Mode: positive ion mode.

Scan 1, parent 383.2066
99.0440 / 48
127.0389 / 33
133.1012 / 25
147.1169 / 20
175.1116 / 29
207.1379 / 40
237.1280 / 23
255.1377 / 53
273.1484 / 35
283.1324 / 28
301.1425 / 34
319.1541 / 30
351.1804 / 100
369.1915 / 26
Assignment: Likely formula C20H30O7 ([M+H]+, ion C20H31O7+). Confidence 0.92. It comes off at 7.8 min.
Peak assignments: 369.1915 = C19H29O7+ (CH2 lost); 351.1804 = C19H27O6+ (CH4O lost); 319.1541 = C18H23O5+ (C2H8O2 lost); 301.1425 = C18H21O4+ (C2H10O3 lost); 283.1324 = C18H19O3+; 273.1484 = C17H21O3+; 255.1377 = C17H19O2+; 237.1280 = C17H17O+; 207.1379 = C13H19O2+; 175.1116 = C12H15O+; 147.1169 = C11H15+; 127.0389 = C6H7O3+; 99.0440 = C5H7O2+

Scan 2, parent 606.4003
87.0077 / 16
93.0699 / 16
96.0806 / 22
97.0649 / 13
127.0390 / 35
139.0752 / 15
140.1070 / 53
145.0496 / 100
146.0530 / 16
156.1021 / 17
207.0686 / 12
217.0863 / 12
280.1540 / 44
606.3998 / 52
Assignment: Tentative composition C34H56NO8+. Confidence 0.57. It comes off at 7.9 min.
Peak assignments: 606.3998 = precursor; 280.1540 = C15H22NO4+; 217.0863 = C13H13O3+; 207.0686 = C14H9NO+•; 156.1021 = C8H14NO2+; 145.0496 = C6H9O4+; 140.1070 = C8H14NO+; 139.0752 = C8H11O2+; 127.0390 = C6H7O3+; 97.0649 = C6H9O+; 96.0806 = C6H10N+; 93.0699 = C7H9+; 87.0077 = C3H3O3+

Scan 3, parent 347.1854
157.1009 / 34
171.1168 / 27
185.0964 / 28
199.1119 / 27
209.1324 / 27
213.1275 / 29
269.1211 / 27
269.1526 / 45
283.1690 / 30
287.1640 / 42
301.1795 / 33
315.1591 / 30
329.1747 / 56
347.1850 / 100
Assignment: The ion is C20H27O5+. Confidence 1.00. It comes off at 7.9 min.
Peak assignments: 347.1850 = precursor; 329.1747 = C20H25O4+ (H2O lost); 315.1591 = C19H23O4+ (CH4O lost); 301.1795 = C19H25O3+ (CH2O2 lost); 287.1640 = C18H23O3+ (C2H4O2 lost); 283.1690 = C19H23O2+ (CH2O2 + H2O lost); 269.1526 = C18H21O2+ (C2H6O3 lost); 213.1275 = C15H17O+; 209.1324 = C16H17+; 199.1119 = C14H15O+; 185.0964 = C13H13O+; 171.1168 = C13H15+; 157.1009 = C12H13+

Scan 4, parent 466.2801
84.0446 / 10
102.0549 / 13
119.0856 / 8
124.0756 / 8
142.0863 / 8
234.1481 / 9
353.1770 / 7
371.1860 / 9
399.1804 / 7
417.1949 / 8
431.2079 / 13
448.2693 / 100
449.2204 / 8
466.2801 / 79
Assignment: The ion is C25H40NO7+. Confidence 1.00. It comes off at 7.9 min.
Peak assignments: 466.2801 = precursor; 448.2693 = C25H38NO6+ (H2O lost); 371.1860 = C22H27O5+ (C3H13NO2 lost); 234.1481 = C14H20NO2+; 142.0863 = C7H12NO2+; 124.0756 = C7H10NO+; 119.0856 = C9H11+; 102.0549 = C4H8NO2+; 84.0446 = C4H6NO+

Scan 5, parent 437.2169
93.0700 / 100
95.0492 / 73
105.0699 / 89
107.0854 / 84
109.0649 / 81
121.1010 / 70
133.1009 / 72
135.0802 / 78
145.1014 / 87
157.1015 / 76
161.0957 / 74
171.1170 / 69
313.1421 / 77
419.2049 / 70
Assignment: Likely formula C23H32O8 ([M+H]+, ion C23H33O8+). Confidence 0.83. It comes off at 7.8 min.
Peak assignments: 419.2049 = C23H31O7+ (H2O lost); 171.1170 = C13H15+; 161.0957 = C11H13O+; 157.1015 = C12H13+; 145.1014 = C11H13+; 135.0802 = C9H11O+; 121.1010 = C9H13+; 109.0649 = C7H9O+; 107.0854 = C8H11+; 105.0699 = C8H9+; 95.0492 = C6H7O+; 93.0700 = C7H9+

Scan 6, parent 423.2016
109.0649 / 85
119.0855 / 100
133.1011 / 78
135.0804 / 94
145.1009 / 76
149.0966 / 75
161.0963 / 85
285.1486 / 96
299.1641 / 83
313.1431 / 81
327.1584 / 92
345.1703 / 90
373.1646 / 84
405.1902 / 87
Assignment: Not annotated. It comes off at 7.6 min.

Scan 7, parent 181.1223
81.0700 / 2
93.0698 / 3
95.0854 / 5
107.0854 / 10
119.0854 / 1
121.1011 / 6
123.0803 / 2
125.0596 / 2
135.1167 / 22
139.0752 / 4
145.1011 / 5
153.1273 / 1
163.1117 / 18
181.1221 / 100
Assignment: Level 2: Dihydroactinidiolide | C11H16O2 | [M+H]+ | CC1(C)CCCC2(C)OC(=O)C=C12. It comes off at 7.8 min.
Peak assignments: 181.1221 = precursor; 163.1117 = C11H15O+ (H2O lost); 153.1273 = C10H17O+ (CO lost); 145.1011 = C11H13+ (2 H2O lost); 139.0752 = C8H11O2+ (C3H6 lost); 135.1167 = C10H15+ (CH2O2 lost); 125.0596 = C7H9O2+ (C4H8 lost); 123.0803 = C8H11O+ (C3H6O lost); 121.1011 = C9H13+ (C2H4O2 lost); 119.0854 = C9H11+ (C2H6O2 lost); 107.0854 = C8H11+ (C3H6O2 lost); 95.0854 = C7H11+ (C4H6O2 lost); 93.0698 = C7H9+ (C4H8O2 lost); 81.0700 = C6H9+

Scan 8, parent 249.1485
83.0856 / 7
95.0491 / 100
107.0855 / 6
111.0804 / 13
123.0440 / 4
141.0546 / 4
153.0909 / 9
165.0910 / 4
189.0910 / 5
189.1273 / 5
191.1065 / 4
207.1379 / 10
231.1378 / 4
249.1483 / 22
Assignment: The ion is C15H21O3+. Confidence 1.00. It comes off at 7.6 min.
Peak assignments: 249.1483 = precursor; 207.1379 = C13H19O2+ (C2H2O lost); 191.1065 = C12H15O2+ (C3H6O lost); 189.1273 = C13H17O+ (C2H4O2 lost); 189.0910 = C12H13O2+ (C3H8O lost); 153.0909 = C9H13O2+ (C6H8O lost); 123.0440 = C7H7O2+; 111.0804 = C7H11O+; 107.0855 = C8H11+; 95.0491 = C6H7O+; 83.0856 = C6H11+

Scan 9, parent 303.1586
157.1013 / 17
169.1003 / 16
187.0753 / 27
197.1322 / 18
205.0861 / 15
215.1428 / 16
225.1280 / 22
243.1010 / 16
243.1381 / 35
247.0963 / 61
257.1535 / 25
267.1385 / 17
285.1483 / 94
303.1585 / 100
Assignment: The ion is C18H23O4+. Confidence 1.00. It comes off at 7.6 min.
Peak assignments: 303.1585 = precursor; 285.1483 = C18H21O3+ (H2O lost); 267.1385 = C18H19O2+ (2 H2O lost); 257.1535 = C17H21O2+ (CH2O2 lost); 247.0963 = C14H15O4+ (C4H8 lost); 243.1381 = C16H19O2+ (C2H4O2 lost); 243.1010 = C15H15O3+ (C3H8O lost); 225.1280 = C16H17O+ (C2H6O3 lost); 215.1428 = C15H19O+ (C3H4O3 lost); 205.0861 = C12H13O3+ (C6H10O lost); 197.1322 = C15H17+; 187.0753 = C12H11O2+; 169.1003 = C13H13+; 157.1013 = C12H13+

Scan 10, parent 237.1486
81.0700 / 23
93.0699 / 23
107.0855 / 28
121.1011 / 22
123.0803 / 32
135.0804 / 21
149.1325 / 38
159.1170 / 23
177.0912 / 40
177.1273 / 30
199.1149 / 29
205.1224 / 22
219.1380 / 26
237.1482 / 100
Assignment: Likely formula C14H20O3 ([M+H]+, ion C14H21O3+). Confidence 0.86. It comes off at 7.6 min.
Peak assignments: 237.1482 = precursor; 219.1380 = C14H19O2+ (H2O lost); 205.1224 = C13H17O2+ (CH4O lost); 177.1273 = C12H17O+ (C2H4O2 lost); 177.0912 = C11H13O2+ (C3H8O lost); 159.1170 = C12H15+ (C2H6O3 lost); 149.1325 = C11H17+ (C3H4O3 lost); 135.0804 = C9H11O+; 123.0803 = C8H11O+; 121.1011 = C9H13+; 107.0855 = C8H11+; 93.0699 = C7H9+; 81.0700 = C6H9+

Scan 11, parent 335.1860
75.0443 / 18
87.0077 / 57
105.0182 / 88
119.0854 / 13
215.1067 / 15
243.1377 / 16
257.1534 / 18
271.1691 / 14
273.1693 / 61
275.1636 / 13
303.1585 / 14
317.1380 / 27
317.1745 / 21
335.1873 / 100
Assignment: Unknown. It comes off at 7.9 min.

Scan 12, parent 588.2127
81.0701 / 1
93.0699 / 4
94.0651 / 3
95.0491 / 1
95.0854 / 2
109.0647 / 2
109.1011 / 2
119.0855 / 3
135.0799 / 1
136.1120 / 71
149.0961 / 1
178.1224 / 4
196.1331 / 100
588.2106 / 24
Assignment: The ion is best explained as C22H38NO17+. It comes off at 7.8 min.
Peak assignments: 588.2106 = precursor; 196.1331 = C11H18NO2+; 178.1224 = C11H16NO+; 136.1120 = C9H14N+; 93.0699 = C7H9+

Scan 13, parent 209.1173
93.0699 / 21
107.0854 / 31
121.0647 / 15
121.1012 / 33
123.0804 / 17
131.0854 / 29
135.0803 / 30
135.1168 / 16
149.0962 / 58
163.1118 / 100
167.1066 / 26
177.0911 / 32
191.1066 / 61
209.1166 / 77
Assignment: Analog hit: a known compound | CC(C(=O)O)=C1CCC2(C)CCC(=O)C(C)C2C1=O | [M+H]+ | delta -56.0262 | -C3H4O. That gives C12H16O3 ([M+H]+). The formula is firmer than the structure. It comes off at 7.9 min.
Peak assignments: 209.1166 = precursor; 191.1066 = C12H15O2+ (H2O lost); 177.0911 = C11H13O2+ (CH4O lost); 163.1118 = C11H15O+ (CH2O2 lost); 149.0962 = C10H13O+ (C2H4O2 lost); 135.1168 = C10H15+ (C2H2O3 lost); 135.0803 = C9H11O+ (C3H6O2 lost); 131.0854 = C10H11+ (C2H6O3 lost); 123.0804 = C8H11O+ (C4H6O2 lost); 121.1012 = C9H13+ (C3H4O3 lost); 121.0647 = C8H9O+ (C4H8O2 lost); 107.0854 = C8H11+; 93.0699 = C7H9+

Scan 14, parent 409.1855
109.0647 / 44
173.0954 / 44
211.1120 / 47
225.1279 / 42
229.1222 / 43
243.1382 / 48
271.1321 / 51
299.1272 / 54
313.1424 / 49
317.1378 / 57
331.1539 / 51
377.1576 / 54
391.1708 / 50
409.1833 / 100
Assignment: Likely formula C21H28O8 ([M+H]+, ion C21H29O8+). Confidence 0.92. It comes off at 7.6 min.
Peak assignments: 409.1833 = precursor; 331.1539 = C19H23O5+ (C2H6O3 lost); 317.1378 = C18H21O5+ (C3H8O3 lost); 313.1424 = C19H21O4+ (C2H8O4 lost); 299.1272 = C18H19O4+; 271.1321 = C17H19O3+; 243.1382 = C16H19O2+; 229.1222 = C15H17O2+; 225.1279 = C16H17O+; 211.1120 = C15H15O+; 173.0954 = C12H13O+; 109.0647 = C7H9O+

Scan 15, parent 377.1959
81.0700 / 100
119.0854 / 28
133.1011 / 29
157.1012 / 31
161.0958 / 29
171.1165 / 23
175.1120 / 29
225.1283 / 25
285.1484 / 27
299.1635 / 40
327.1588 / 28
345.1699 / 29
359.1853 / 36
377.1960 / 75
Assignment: Likely formula C21H28O6 ([M+H]+, ion C21H29O6+). Confidence 0.82. It comes off at 7.8 min.
Peak assignments: 377.1960 = precursor; 359.1853 = C21H27O5+ (H2O lost); 345.1699 = C20H25O5+ (CH4O lost); 327.1588 = C20H23O4+ (CH6O2 lost); 299.1635 = C19H23O3+ (C2H6O3 lost); 285.1484 = C18H21O3+ (C3H8O3 lost); 225.1283 = C16H17O+; 175.1120 = C12H15O+; 171.1165 = C13H15+; 161.0958 = C11H13O+; 157.1012 = C12H13+; 119.0854 = C9H11+; 81.0700 = C6H9+

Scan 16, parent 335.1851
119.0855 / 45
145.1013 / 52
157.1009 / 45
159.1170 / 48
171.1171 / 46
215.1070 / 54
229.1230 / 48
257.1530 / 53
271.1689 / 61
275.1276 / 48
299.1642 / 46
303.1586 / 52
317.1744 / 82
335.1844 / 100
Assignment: The ion is C19H27O5+. Confidence 0.99. It comes off at 7.6 min.
Peak assignments: 335.1844 = precursor; 317.1744 = C19H25O4+ (H2O lost); 303.1586 = C18H23O4+ (CH4O lost); 299.1642 = C19H23O3+ (2 H2O lost); 275.1276 = C16H19O4+ (C3H8O lost); 271.1689 = C18H23O2+ (CH2O2 + H2O lost); 257.1530 = C17H21O2+ (C2H6O3 lost); 229.1230 = C15H17O2+; 215.1070 = C14H15O2+; 171.1171 = C13H15+; 159.1170 = C12H15+; 157.1009 = C12H13+; 145.1013 = C11H13+; 119.0855 = C9H11+

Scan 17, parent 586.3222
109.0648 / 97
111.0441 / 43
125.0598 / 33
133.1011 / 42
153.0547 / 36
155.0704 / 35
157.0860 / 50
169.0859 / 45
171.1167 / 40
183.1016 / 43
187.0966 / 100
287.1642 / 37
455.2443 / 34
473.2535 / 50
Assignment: Likely formula C29H44O11 ([M+NH4]+, ion C29H48NO11+). Confidence 0.96. It comes off at 7.7 min.
Peak assignments: 473.2535 = C27H37O7+; 455.2443 = C27H35O6+; 287.1642 = C18H23O3+; 187.0966 = C9H15O4+; 183.1016 = C10H15O3+; 171.1167 = C13H15+; 169.0859 = C9H13O3+; 157.0860 = C8H13O3+; 155.0704 = C8H11O3+; 153.0547 = C8H9O3+; 125.0598 = C7H9O2+; 111.0441 = C6H7O2+; 109.0648 = C7H9O+

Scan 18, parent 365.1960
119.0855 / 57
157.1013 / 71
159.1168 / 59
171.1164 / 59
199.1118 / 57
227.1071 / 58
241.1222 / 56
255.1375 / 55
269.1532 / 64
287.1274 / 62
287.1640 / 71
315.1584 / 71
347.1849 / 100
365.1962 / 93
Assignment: Likely formula C20H28O6 ([M+H]+, ion C20H29O6+). Confidence 0.83. It comes off at 7.8 min.
Peak assignments: 365.1962 = precursor; 347.1849 = C20H27O5+ (H2O lost); 315.1584 = C19H23O4+ (CH6O2 lost); 287.1640 = C18H23O3+ (C2H6O3 lost); 287.1274 = C17H19O4+ (C3H10O2 lost); 269.1532 = C18H21O2+ (C2H8O4 lost); 255.1375 = C17H19O2+; 199.1118 = C14H15O+; 171.1164 = C13H15+; 159.1168 = C12H15+; 157.1013 = C12H13+; 119.0855 = C9H11+

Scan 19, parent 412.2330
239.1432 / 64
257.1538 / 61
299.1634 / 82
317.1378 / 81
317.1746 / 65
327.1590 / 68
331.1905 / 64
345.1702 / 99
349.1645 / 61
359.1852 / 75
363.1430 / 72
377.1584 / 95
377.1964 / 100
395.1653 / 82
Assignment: Likely formula C21H30O7 ([M+NH4]+, ion C21H34NO7+). Confidence 0.94. It comes off at 7.6 min.
Peak assignments: 377.1964 = C21H29O6+ (H2O + NH3 lost); 359.1852 = C21H27O5+ (2 H2O + NH3 lost); 349.1645 = C19H25O6+ (C2H9NO lost); 345.1702 = C20H25O5+ (CH9NO2 lost); 331.1905 = C20H27O4+ (CH7NO3 lost); 327.1590 = C20H23O4+ (CH11NO3 lost); 317.1746 = C19H25O4+ (C2H9NO3 lost); 317.1378 = C18H21O5+ (C3H13NO2 lost); 299.1634 = C19H23O3+

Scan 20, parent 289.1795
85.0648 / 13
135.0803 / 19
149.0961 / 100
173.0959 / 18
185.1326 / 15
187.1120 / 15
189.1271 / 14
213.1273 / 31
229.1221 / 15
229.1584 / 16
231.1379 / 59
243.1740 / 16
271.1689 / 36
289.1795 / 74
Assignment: The ion is C18H25O3+. Confidence 1.00. It comes off at 7.5 min.
Peak assignments: 289.1795 = precursor; 271.1689 = C18H23O2+ (H2O lost); 243.1740 = C17H23O+ (CH2O2 lost); 231.1379 = C15H19O2+ (C3H6O lost); 229.1584 = C16H21O+ (C2H4O2 lost); 229.1221 = C15H17O2+ (C3H8O lost); 213.1273 = C15H17O+ (C3H8O2 lost); 189.1271 = C13H17O+; 187.1120 = C13H15O+; 185.1326 = C14H17+; 173.0959 = C12H13O+; 149.0961 = C10H13O+; 135.0803 = C9H11O+; 85.0648 = C5H9O+

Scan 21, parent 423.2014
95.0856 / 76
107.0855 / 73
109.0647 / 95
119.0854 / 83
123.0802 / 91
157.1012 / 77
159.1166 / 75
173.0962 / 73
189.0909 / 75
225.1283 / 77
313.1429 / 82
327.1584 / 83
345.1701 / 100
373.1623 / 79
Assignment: The ion is C22H31O8+. Confidence 1.00. It comes off at 7.7 min.
Peak assignments: 345.1701 = C20H25O5+ (C2H6O3 lost); 327.1584 = C20H23O4+ (C2H8O4 lost); 313.1429 = C19H21O4+; 225.1283 = C16H17O+; 189.0909 = C12H13O2+; 173.0962 = C12H13O+; 159.1166 = C12H15+; 157.1012 = C12H13+; 123.0802 = C8H11O+; 119.0854 = C9H11+; 109.0647 = C7H9O+; 107.0855 = C8H11+; 95.0856 = C7H11+

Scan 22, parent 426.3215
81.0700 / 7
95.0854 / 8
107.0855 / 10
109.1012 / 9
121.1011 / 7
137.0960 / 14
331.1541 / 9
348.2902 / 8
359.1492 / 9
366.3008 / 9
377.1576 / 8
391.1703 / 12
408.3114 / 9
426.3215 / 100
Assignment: The ion is C24H44NO5+. Confidence 1.00. It comes off at 7.8 min.
Peak assignments: 426.3215 = precursor; 408.3114 = C24H42NO4+ (H2O lost); 366.3008 = C22H40NO3+ (C2H4O2 lost); 348.2902 = C22H38NO2+ (C2H6O3 lost); 137.0960 = C9H13O+; 121.1011 = C9H13+; 109.1012 = C8H13+; 107.0855 = C8H11+; 95.0854 = C7H11+; 81.0700 = C6H9+

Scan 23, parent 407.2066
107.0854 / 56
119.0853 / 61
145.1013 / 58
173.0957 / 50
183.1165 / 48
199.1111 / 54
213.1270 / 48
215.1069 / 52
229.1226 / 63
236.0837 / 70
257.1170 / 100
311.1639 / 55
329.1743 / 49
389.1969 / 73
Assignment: No confident match or formula. It comes off at 7.7 min.

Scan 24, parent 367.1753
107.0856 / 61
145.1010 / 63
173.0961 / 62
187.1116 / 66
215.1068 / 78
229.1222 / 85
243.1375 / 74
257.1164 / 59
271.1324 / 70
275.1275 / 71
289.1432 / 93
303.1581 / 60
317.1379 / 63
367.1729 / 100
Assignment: Unassigned. It comes off at 7.8 min.

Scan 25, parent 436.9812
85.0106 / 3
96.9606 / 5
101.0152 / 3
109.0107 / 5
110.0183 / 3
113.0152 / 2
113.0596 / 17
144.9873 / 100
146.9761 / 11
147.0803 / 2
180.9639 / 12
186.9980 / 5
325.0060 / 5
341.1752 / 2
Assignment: Unassigned. It comes off at 7.7 min.

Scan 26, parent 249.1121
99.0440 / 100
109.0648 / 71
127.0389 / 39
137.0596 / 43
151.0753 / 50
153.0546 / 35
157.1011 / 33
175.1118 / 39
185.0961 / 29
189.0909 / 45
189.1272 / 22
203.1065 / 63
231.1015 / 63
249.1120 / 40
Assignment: The ion is C14H17O4+. Confidence 1.00. It comes off at 8.0 min.
Peak assignments: 249.1120 = precursor; 231.1015 = C14H15O3+ (H2O lost); 203.1065 = C13H15O2+ (CH2O2 lost); 189.0909 = C12H13O2+ (C2H4O2 lost); 185.0961 = C13H13O+ (CH2O2 + H2O lost); 175.1118 = C12H15O+ (C2H2O3 lost); 157.1011 = C12H13+ (C2H4O4 lost); 153.0546 = C8H9O3+ (C6H8O lost); 151.0753 = C9H11O2+ (C5H6O2 lost); 137.0596 = C8H9O2+; 127.0389 = C6H7O3+; 109.0648 = C7H9O+; 99.0440 = C5H7O2+

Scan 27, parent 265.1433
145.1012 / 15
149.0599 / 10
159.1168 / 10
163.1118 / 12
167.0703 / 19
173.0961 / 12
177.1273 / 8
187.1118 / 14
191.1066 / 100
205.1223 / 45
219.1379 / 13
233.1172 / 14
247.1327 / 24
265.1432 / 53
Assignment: The ion is C15H21O4+. Confidence 1.00. It comes off at 7.7 min.
Peak assignments: 265.1432 = precursor; 247.1327 = C15H19O3+ (H2O lost); 233.1172 = C14H17O3+ (CH4O lost); 219.1379 = C14H19O2+ (CH2O2 lost); 205.1223 = C13H17O2+ (C2H4O2 lost); 191.1066 = C12H15O2+ (C3H6O2 lost); 187.1118 = C13H15O+ (C2H6O3 lost); 177.1273 = C12H17O+ (C3H4O3 lost); 173.0961 = C12H13O+ (C3H8O3 lost); 167.0703 = C9H11O3+ (C6H10O lost); 163.1118 = C11H15O+; 159.1168 = C12H15+; 149.0599 = C9H9O2+; 145.1012 = C11H13+

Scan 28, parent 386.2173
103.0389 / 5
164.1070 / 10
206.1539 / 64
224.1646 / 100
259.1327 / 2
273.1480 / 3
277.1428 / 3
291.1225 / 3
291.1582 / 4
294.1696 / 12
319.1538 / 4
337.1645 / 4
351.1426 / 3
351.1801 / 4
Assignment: The ion is C19H32NO7+. Confidence 1.00. It comes off at 7.8 min.
Peak assignments: 351.1801 = C19H27O6+ (H2O + NH3 lost); 294.1696 = C16H24NO4+ (C3H8O3 lost); 224.1646 = C13H22NO2+; 206.1539 = C13H20NO+; 164.1070 = C10H14NO+; 103.0389 = C4H7O3+

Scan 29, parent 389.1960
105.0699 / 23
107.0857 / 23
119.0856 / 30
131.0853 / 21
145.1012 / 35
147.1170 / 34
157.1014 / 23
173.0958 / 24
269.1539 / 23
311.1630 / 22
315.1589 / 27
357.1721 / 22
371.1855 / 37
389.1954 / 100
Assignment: The ion is C22H29O6+. Confidence 1.00. It comes off at 7.9 min.
Peak assignments: 389.1954 = precursor; 371.1855 = C22H27O5+ (H2O lost); 315.1589 = C19H23O4+ (C3H6O2 lost); 311.1630 = C20H23O3+ (C2H6O3 lost); 269.1539 = C18H21O2+; 173.0958 = C12H13O+; 157.1014 = C12H13+; 147.1170 = C11H15+; 145.1012 = C11H13+; 131.0853 = C10H11+; 119.0856 = C9H11+; 107.0857 = C8H11+; 105.0699 = C8H9+

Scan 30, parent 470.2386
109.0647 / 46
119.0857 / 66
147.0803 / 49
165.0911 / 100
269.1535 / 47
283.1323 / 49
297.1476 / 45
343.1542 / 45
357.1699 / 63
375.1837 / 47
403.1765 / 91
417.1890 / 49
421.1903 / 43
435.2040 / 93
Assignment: Likely formula C23H32O9 ([M+NH4]+, ion C23H36NO9+). Confidence 0.95. It comes off at 7.6 min.
Peak assignments: 417.1890 = C23H29O7+ (2 H2O + NH3 lost); 403.1765 = C22H27O7+ (CH9NO2 lost); 357.1699 = C21H25O5+; 343.1542 = C20H23O5+; 165.0911 = C10H13O2+; 147.0803 = C10H11O+; 119.0857 = C9H11+; 109.0647 = C7H9O+

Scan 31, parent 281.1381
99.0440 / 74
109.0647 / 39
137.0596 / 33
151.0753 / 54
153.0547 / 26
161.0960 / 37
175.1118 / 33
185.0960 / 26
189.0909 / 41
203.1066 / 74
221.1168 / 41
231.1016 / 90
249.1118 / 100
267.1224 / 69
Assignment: Likely formula C15H20O5 ([M+H]+, ion C15H21O5+). Confidence 0.89. It comes off at 8.0 min.
Peak assignments: 267.1224 = C14H19O5+ (CH2 lost); 249.1118 = C14H17O4+ (CH4O lost); 231.1016 = C14H15O3+ (CH6O2 lost); 221.1168 = C13H17O3+ (C2H4O2 lost); 203.1066 = C13H15O2+ (C2H6O3 lost); 189.0909 = C12H13O2+ (C3H8O3 lost); 185.0960 = C13H13O+ (C2H8O4 lost); 175.1118 = C12H15O+; 161.0960 = C11H13O+; 153.0547 = C8H9O3+; 151.0753 = C9H11O2+; 137.0596 = C8H9O2+; 109.0647 = C7H9O+; 99.0440 = C5H7O2+

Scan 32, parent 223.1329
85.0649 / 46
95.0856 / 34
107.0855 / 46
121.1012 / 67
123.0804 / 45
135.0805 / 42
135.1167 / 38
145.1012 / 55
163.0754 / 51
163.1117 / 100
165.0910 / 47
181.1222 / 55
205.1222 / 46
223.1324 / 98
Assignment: The ion is C13H19O3+. Confidence 1.00. It comes off at 7.8 min.
Peak assignments: 223.1324 = precursor; 205.1222 = C13H17O2+ (H2O lost); 181.1222 = C11H17O2+ (C2H2O lost); 165.0910 = C10H13O2+ (C3H6O lost); 163.1117 = C11H15O+ (C2H4O2 lost); 163.0754 = C10H11O2+ (C3H8O lost); 145.1012 = C11H13+ (C2H6O3 lost); 135.1167 = C10H15+ (C3H4O3 lost); 135.0805 = C9H11O+ (C4H8O2 lost); 123.0804 = C8H11O+; 121.1012 = C9H13+; 107.0855 = C8H11+; 95.0856 = C7H11+; 85.0649 = C5H9O+

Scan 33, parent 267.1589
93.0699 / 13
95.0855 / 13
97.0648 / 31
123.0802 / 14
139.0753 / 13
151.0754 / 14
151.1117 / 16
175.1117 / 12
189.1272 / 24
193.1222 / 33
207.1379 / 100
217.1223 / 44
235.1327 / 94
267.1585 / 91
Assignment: The ion is C15H23O4+. Confidence 1.00. It comes off at 7.8 min.
Peak assignments: 267.1585 = precursor; 235.1327 = C14H19O3+ (CH4O lost); 217.1223 = C14H17O2+ (CH6O2 lost); 207.1379 = C13H19O2+ (C2H4O2 lost); 193.1222 = C12H17O2+ (C3H6O2 lost); 189.1272 = C13H17O+ (C2H6O3 lost); 175.1117 = C12H15O+ (C3H8O3 lost); 151.1117 = C10H15O+; 151.0754 = C9H11O2+; 139.0753 = C8H11O2+; 123.0802 = C8H11O+; 97.0648 = C6H9O+; 95.0855 = C7H11+; 93.0699 = C7H9+

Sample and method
Source given for the study: environmental samples
Mass spectrometer: Q Exactive
Preparation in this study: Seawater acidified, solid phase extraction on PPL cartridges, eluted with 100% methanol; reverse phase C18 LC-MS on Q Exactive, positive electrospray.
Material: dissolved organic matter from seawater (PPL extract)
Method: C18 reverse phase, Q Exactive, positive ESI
Extract: solid phase extraction (PPL), methanol
Data set: Lab ETNP 2017 and 2018
Tags: DOM, marine metabolomes
